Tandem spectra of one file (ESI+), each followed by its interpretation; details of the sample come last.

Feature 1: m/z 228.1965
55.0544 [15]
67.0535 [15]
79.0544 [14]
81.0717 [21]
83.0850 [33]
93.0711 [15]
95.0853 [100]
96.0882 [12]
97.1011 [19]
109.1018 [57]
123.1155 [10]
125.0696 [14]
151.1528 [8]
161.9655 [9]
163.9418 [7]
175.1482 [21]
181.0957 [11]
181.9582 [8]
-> Composition C13H26NO2+; not identified further. Class: Carboxylic acids and derivatives. Retention time: 502 s.
Peak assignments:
- 55.0544: C4H7+
- 67.0535: C5H7+
- 79.0544: C6H7+
- 83.0850: C6H11+
- 95.0853: C7H11+
- 97.1011: C7H13+
- 109.1018: C8H13+
- 175.1482: C13H19+ (loss of 2 H2O + NH3)

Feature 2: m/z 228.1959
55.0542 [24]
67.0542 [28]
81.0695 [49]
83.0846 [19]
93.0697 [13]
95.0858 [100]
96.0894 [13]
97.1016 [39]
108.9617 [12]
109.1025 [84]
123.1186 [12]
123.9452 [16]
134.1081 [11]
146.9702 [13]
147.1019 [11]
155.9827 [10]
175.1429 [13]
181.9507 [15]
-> Composition C13H26NO2+; not identified further. Retention time: 504 s.
Peak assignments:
- 55.0542: C4H7+
- 67.0542: C5H7+
- 81.0695: C6H9+
- 83.0846: C6H11+
- 93.0697: C7H9+
- 95.0858: C7H11+
- 97.1016: C7H13+
- 134.1081: C10H14+•

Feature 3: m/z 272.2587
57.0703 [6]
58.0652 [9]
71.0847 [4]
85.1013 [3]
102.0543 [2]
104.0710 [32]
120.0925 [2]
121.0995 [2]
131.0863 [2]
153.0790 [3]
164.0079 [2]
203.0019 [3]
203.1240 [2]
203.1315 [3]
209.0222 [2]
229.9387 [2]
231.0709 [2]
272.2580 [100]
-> Likely formula C16H33NO2 ([M+H]+, ion C16H34NO2+). Class: Carboxylic acids and derivatives. Retention time: 517 s.
Peak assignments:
- 57.0703: C4H9+
- 58.0652: C3H8N+
- 71.0847: C5H11+
- 85.1013: C6H13+
- 102.0543: C4H8NO2+
- 104.0710: C4H10NO2+
- 272.2580: precursor
Structure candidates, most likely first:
- 2-(Dodecyldimethylammonio)acetate, CCCCCCCCCCCC[N+](C)(C)CC(=O)[O-] as [M+H]+ 49%
- Dodecyl methacrylate, C=C(C)C(=O)OCCCCCCCCCCCC as [M+NH4]+ 4%
- other 47%

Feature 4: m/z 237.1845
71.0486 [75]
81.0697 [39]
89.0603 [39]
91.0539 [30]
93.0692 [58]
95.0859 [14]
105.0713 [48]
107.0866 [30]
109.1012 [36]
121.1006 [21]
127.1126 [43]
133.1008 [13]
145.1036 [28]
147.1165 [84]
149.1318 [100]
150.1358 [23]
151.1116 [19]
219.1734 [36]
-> Composition C15H25O2+; not identified further. Retention time: 528 s.
Peak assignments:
- 71.0486: C4H7O+
- 81.0697: C6H9+
- 91.0539: C7H7+
- 93.0692: C7H9+
- 95.0859: C7H11+
- 109.1012: C8H13+
- 121.1006: C9H13+
- 127.1126: C8H15O+
- 133.1008: C10H13+
- 147.1165: C11H15+ (loss of C4H10O2)
- 149.1318: C11H17+ (loss of C4H8O2)
- 151.1116: C10H15O+ (loss of C5H10O)
- 219.1734: C15H23O+ (loss of H2O)

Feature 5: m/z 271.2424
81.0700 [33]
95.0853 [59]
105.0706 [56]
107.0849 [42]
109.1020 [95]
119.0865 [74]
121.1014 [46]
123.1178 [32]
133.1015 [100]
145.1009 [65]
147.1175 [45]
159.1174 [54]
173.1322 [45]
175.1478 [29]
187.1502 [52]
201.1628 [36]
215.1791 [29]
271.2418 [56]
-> Composition C20H31+; not identified further. Retention time: 547 s.
Peak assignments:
- 81.0700: C6H9+
- 95.0853: C7H11+
- 105.0706: C8H9+
- 107.0849: C8H11+
- 109.1020: C8H13+
- 119.0865: C9H11+
- 121.1014: C9H13+
- 123.1178: C9H15+
- 133.1015: C10H13+
- 145.1009: C11H13+
- 147.1175: C11H15+
- 159.1174: C12H15+
- 173.1322: C13H17+ (loss of C7H14)
- 175.1478: C13H19+ (loss of C7H12)
- 201.1628: C15H21+ (loss of C5H10)
- 215.1791: C16H23+ (loss of C4H8)
- 271.2418: precursor

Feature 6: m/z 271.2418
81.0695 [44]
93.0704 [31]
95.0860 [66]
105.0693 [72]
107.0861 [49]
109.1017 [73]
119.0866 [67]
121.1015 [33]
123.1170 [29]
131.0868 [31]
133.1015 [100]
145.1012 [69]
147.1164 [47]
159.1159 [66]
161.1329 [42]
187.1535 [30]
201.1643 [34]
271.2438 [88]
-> Composition C20H31+; not identified further. Retention time: 548 s.
Peak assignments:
- 81.0695: C6H9+
- 93.0704: C7H9+
- 95.0860: C7H11+
- 105.0693: C8H9+
- 107.0861: C8H11+
- 109.1017: C8H13+
- 121.1015: C9H13+
- 123.1170: C9H15+
- 133.1015: C10H13+
- 145.1012: C11H13+
- 147.1164: C11H15+
- 159.1159: C12H15+
- 161.1329: C12H17+
- 201.1643: C15H21+ (loss of C5H10)
- 271.2438: precursor

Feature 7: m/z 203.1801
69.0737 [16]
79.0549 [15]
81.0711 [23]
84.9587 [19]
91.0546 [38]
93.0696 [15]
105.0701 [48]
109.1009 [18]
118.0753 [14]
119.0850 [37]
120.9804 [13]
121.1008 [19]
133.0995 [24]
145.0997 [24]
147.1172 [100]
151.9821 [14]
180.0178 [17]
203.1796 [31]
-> Composition C15H23+; not identified further. Retention time: 549 s.
Peak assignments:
- 79.0549: C6H7+
- 91.0546: C7H7+
- 93.0696: C7H9+
- 105.0701: C8H9+ (loss of C7H14)
- 109.1009: C8H13+ (loss of C7H10)
- 119.0850: C9H11+ (loss of C6H12)
- 121.1008: C9H13+ (loss of C6H10)
- 147.1172: C11H15+ (loss of C4H8)
- 203.1796: precursor

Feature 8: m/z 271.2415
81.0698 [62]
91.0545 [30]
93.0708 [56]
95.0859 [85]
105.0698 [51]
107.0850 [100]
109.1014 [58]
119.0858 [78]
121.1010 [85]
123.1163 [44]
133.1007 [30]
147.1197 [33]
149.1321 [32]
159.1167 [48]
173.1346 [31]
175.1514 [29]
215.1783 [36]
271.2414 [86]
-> Composition C20H31+; not identified further. Retention time: 561 s.
Peak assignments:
- 81.0698: C6H9+
- 91.0545: C7H7+
- 93.0708: C7H9+
- 95.0859: C7H11+
- 105.0698: C8H9+
- 107.0850: C8H11+
- 109.1014: C8H13+
- 119.0858: C9H11+
- 121.1010: C9H13+
- 123.1163: C9H15+
- 133.1007: C10H13+
- 149.1321: C11H17+
- 159.1167: C12H15+
- 215.1783: C16H23+ (loss of C4H8)
- 271.2414: precursor

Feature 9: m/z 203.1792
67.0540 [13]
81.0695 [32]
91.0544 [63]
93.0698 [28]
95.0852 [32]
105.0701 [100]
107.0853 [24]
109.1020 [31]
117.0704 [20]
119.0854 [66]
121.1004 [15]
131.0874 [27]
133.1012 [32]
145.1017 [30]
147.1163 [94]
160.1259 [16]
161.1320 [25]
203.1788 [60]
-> Composition C15H23+; not identified further. Retention time: 562 s.
Peak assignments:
- 67.0540: C5H7+
- 81.0695: C6H9+
- 91.0544: C7H7+
- 93.0698: C7H9+
- 95.0852: C7H11+
- 105.0701: C8H9+ (loss of C7H14)
- 107.0853: C8H11+ (loss of C7H12)
- 109.1020: C8H13+ (loss of C7H10)
- 117.0704: C9H9+ (loss of C6H14)
- 119.0854: C9H11+ (loss of C6H12)
- 121.1004: C9H13+ (loss of C6H10)
- 133.1012: C10H13+ (loss of C5H10)
- 145.1017: C11H13+ (loss of C4H10)
- 147.1163: C11H15+ (loss of C4H8)
- 161.1320: C12H17+ (loss of C3H6)
- 203.1788: precursor

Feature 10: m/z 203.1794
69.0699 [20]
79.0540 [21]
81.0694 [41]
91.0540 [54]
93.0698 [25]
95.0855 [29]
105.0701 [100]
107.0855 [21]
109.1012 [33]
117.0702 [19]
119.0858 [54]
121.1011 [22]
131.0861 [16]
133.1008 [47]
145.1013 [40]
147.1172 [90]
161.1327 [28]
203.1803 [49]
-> Composition C15H23+; not identified further. Retention time: 563 s.
Peak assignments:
- 69.0699: C5H9+
- 79.0540: C6H7+
- 81.0694: C6H9+
- 91.0540: C7H7+
- 93.0698: C7H9+
- 95.0855: C7H11+
- 105.0701: C8H9+ (loss of C7H14)
- 107.0855: C8H11+ (loss of C7H12)
- 109.1012: C8H13+ (loss of C7H10)
- 117.0702: C9H9+ (loss of C6H14)
- 119.0858: C9H11+ (loss of C6H12)
- 121.1011: C9H13+ (loss of C6H10)
- 131.0861: C10H11+ (loss of C5H12)
- 133.1008: C10H13+ (loss of C5H10)
- 145.1013: C11H13+ (loss of C4H10)
- 147.1172: C11H15+ (loss of C4H8)
- 161.1327: C12H17+ (loss of C3H6)
- 203.1803: precursor

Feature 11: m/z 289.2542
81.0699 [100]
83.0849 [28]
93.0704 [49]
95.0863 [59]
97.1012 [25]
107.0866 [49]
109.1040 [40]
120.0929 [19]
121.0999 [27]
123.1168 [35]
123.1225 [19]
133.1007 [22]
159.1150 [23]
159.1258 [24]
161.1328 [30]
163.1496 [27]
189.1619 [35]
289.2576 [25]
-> Composition C20H33O+; not identified further. Retention time: 564 s.
Peak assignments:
- 81.0699: C6H9+
- 83.0849: C6H11+
- 93.0704: C7H9+
- 95.0863: C7H11+
- 97.1012: C7H13+
- 107.0866: C8H11+
- 120.0929: C9H12+•
- 123.1168: C9H15+
- 133.1007: C10H13+
- 161.1328: C12H17+

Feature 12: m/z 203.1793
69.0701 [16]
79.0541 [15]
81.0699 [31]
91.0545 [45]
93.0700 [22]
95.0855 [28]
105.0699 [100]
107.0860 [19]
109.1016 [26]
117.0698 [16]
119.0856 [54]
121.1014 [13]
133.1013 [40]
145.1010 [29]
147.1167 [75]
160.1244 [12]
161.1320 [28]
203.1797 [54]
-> Composition C15H23+; not identified further. Retention time: 564 s.
Peak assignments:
- 69.0701: C5H9+
- 79.0541: C6H7+
- 81.0699: C6H9+
- 91.0545: C7H7+
- 93.0700: C7H9+
- 95.0855: C7H11+
- 105.0699: C8H9+ (loss of C7H14)
- 107.0860: C8H11+ (loss of C7H12)
- 109.1016: C8H13+ (loss of C7H10)
- 117.0698: C9H9+ (loss of C6H14)
- 119.0856: C9H11+ (loss of C6H12)
- 121.1014: C9H13+ (loss of C6H10)
- 133.1013: C10H13+ (loss of C5H10)
- 145.1010: C11H13+ (loss of C4H10)
- 147.1167: C11H15+ (loss of C4H8)
- 160.1244: C12H16+•
- 161.1320: C12H17+ (loss of C3H6)
- 203.1797: precursor

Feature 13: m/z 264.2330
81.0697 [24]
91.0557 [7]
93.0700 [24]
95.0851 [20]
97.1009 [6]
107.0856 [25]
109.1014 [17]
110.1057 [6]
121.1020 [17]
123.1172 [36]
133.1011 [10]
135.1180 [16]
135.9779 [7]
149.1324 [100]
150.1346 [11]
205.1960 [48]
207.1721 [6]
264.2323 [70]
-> Composition C17H30NO+; not identified further. Class: Prenol lipids. Retention time: 564 s.
Peak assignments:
- 81.0697: C6H9+
- 93.0700: C7H9+
- 95.0851: C7H11+
- 97.1009: C7H13+
- 107.0856: C8H11+
- 109.1014: C8H13+
- 121.1020: C9H13+
- 123.1172: C9H15+
- 133.1011: C10H13+
- 149.1324: C11H17+
- 205.1960: C15H25+ (loss of C2H5NO)
- 264.2323: precursor

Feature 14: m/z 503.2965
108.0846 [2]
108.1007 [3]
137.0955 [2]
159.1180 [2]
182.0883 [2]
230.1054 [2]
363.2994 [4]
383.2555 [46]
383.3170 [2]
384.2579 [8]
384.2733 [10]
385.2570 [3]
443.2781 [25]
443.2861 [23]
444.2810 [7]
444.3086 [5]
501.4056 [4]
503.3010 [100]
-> Composition C27H44NaO7+; not identified further. Retention time: 569 s.
Peak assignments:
- 383.2555: C23H36NaO3+
- 443.2781: C25H40NaO5+ (loss of C2H4O2)
- 503.3010: precursor

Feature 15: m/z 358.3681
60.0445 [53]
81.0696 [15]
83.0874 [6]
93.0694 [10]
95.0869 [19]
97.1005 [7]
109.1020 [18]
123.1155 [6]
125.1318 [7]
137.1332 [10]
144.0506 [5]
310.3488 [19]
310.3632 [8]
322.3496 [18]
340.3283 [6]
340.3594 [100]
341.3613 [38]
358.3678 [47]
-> Likely formula C22H47NO2 ([M+H]+, ion C22H48NO2+). Retention time: 571 s.
Peak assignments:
- 60.0445: C2H6NO+
- 81.0696: C6H9+
- 93.0694: C7H9+
- 97.1005: C7H13+
- 109.1020: C8H13+
- 125.1318: C9H17+
- 137.1332: C10H17+
- 340.3594: C22H46NO+ (loss of H2O)
- 358.3678: precursor

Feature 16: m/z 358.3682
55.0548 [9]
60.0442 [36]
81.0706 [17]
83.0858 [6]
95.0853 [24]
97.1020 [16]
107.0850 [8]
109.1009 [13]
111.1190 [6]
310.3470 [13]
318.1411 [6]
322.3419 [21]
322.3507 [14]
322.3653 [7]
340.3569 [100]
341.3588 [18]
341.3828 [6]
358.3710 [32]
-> Likely formula C22H47NO2 ([M+H]+, ion C22H48NO2+). Retention time: 572 s.
Peak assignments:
- 55.0548: C4H7+
- 60.0442: C2H6NO+
- 81.0706: C6H9+
- 83.0858: C6H11+
- 95.0853: C7H11+
- 97.1020: C7H13+
- 107.0850: C8H11+
- 109.1009: C8H13+
- 310.3470: C21H44N+ (loss of CH4O2)
- 340.3569: C22H46NO+ (loss of H2O)
- 358.3710: precursor

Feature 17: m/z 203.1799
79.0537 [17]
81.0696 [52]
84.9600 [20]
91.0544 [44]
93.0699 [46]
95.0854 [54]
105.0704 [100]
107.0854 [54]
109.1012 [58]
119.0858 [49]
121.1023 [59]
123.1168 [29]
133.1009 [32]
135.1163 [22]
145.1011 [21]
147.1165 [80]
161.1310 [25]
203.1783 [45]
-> Composition C15H23+; not identified further. Retention time: 573 s.
Peak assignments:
- 79.0537: C6H7+
- 81.0696: C6H9+
- 91.0544: C7H7+
- 93.0699: C7H9+
- 95.0854: C7H11+
- 105.0704: C8H9+ (loss of C7H14)
- 107.0854: C8H11+ (loss of C7H12)
- 109.1012: C8H13+ (loss of C7H10)
- 119.0858: C9H11+ (loss of C6H12)
- 123.1168: C9H15+ (loss of C6H8)
- 133.1009: C10H13+ (loss of C5H10)
- 135.1163: C10H15+ (loss of C5H8)
- 145.1011: C11H13+ (loss of C4H10)
- 147.1165: C11H15+ (loss of C4H8)
- 203.1783: precursor

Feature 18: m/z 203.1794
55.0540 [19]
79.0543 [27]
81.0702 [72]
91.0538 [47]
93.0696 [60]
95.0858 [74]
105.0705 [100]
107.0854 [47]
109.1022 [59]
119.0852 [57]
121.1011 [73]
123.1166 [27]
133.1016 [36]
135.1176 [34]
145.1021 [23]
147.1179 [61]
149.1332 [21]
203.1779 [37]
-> Composition C15H23+; not identified further. Retention time: 574 s.
Peak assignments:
- 55.0540: C4H7+
- 79.0543: C6H7+
- 81.0702: C6H9+
- 91.0538: C7H7+
- 93.0696: C7H9+
- 95.0858: C7H11+
- 105.0705: C8H9+ (loss of C7H14)
- 107.0854: C8H11+ (loss of C7H12)
- 119.0852: C9H11+ (loss of C6H12)
- 121.1011: C9H13+ (loss of C6H10)
- 123.1166: C9H15+ (loss of C6H8)
- 133.1016: C10H13+ (loss of C5H10)
- 135.1176: C10H15+ (loss of C5H8)
- 145.1021: C11H13+ (loss of C4H10)
- 147.1179: C11H15+ (loss of C4H8)
- 149.1332: C11H17+ (loss of C4H6)
- 203.1779: precursor

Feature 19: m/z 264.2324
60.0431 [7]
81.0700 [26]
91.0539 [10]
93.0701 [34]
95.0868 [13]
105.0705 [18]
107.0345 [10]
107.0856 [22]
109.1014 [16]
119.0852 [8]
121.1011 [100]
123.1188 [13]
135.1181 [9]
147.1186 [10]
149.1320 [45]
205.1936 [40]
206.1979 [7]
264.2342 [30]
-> Composition C17H30NO+; not identified further. Class: Prenol lipids. Retention time: 575 s.
Peak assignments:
- 81.0700: C6H9+
- 91.0539: C7H7+
- 93.0701: C7H9+
- 105.0705: C8H9+
- 107.0856: C8H11+
- 109.1014: C8H13+
- 119.0852: C9H11+
- 121.1011: C9H13+
- 149.1320: C11H17+
- 264.2342: precursor

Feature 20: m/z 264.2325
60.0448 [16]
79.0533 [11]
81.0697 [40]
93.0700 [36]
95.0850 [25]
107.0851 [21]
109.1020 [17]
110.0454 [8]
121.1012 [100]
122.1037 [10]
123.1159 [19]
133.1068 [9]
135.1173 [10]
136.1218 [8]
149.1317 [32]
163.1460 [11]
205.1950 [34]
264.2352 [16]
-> Composition C17H30NO+; not identified further. Class: Prenol lipids. Retention time: 576 s.
Peak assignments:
- 60.0448: C2H6NO+
- 79.0533: C6H7+
- 81.0697: C6H9+
- 93.0700: C7H9+
- 95.0850: C7H11+
- 107.0851: C8H11+
- 109.1020: C8H13+
- 121.1012: C9H13+
- 135.1173: C10H15+
- 149.1317: C11H17+
- 205.1950: C15H25+ (loss of C2H5NO)
- 264.2352: precursor
Structure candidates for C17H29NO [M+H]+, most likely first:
- CC(=O)NC1(C)CCC(C(C)=CC=CC(C)C)CC1 16%
- CC(=O)NC(C)(CCC=C(C)C)C1CC=C(C)CC1 (in silico) 6%
- CC(=O)NC12CCCC(C)(CCC3C1CC3(C)C)C2 4%
- other 74%

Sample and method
Source: Dictyotales
MS platform: UHPLC-ESI-MS qTof
Study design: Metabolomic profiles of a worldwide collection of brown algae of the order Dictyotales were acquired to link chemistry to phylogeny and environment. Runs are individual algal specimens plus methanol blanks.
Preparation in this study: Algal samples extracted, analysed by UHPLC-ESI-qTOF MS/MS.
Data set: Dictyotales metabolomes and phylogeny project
